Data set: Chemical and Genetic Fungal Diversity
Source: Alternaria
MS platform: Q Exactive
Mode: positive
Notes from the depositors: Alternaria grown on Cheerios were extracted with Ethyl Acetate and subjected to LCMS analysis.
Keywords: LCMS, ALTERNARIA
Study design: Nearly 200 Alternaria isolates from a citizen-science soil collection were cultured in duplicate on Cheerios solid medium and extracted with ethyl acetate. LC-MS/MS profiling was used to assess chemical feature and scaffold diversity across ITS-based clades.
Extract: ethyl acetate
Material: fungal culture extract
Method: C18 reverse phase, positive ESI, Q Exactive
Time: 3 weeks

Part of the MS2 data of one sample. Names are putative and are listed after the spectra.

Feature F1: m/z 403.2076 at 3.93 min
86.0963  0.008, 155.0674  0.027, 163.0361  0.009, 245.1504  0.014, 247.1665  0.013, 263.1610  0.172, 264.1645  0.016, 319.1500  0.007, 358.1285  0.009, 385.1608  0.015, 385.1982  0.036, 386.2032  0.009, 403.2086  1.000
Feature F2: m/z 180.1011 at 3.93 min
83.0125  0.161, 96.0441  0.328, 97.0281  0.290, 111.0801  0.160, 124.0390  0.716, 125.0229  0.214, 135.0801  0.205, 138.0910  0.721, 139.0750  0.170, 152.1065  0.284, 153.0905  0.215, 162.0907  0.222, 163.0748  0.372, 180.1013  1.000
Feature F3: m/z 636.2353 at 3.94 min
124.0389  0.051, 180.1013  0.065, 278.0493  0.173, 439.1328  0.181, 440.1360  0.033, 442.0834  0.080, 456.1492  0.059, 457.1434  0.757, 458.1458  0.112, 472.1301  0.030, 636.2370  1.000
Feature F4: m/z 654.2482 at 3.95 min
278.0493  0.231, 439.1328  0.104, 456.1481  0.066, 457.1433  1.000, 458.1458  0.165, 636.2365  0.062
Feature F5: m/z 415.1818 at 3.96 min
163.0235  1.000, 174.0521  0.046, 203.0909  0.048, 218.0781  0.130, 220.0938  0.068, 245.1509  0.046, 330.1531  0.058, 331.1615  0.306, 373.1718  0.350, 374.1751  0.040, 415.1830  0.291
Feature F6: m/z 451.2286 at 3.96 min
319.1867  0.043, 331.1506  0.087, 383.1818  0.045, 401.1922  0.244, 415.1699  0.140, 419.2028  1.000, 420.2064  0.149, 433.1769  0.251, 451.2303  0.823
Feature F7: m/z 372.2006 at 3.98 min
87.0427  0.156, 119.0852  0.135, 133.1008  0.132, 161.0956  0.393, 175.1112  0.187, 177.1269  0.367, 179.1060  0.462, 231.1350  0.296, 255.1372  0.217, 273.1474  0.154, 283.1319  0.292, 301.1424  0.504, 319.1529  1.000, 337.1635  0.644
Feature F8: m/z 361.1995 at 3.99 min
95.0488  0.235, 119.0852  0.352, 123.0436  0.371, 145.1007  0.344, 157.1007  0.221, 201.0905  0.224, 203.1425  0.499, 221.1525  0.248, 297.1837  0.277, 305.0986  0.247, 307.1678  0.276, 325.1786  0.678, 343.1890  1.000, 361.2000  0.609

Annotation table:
F1 (403.2076): Ion C21H32NaO6+, likely [M+Na]+ of C21H32O6; structure open.
F2 (180.1011): Main product ions: 138.0910 C8H12NO+, 124.0390 C6H6NO2+. Best ion formula, uncertain: C10H14NO2+.
F3 (636.2353): Unknown.
F4 (654.2482): C28H35F3N7O8+ fits the precursor and fragments; [M+H]+ of C28H34F3N7O8. Structure not assigned.
F5 (415.1818): Unknown.
F6 (451.2286): Ion C22H36NaO8+, likely [M+Na]+ of C22H36O8; structure open.
F7 (372.2006): Ion C18H30NO7+, likely [M+NH4]+ of C18H26O7; structure open.
F8 (361.1995): Main product ions: 343.1890 C21H27O4+, 325.1786 C21H25O3+, 203.1425 C14H19O+, 145.1007 C11H13+, 123.0436 C7H7O2+, 119.0852 C9H11+. The ion is C21H29O5+.
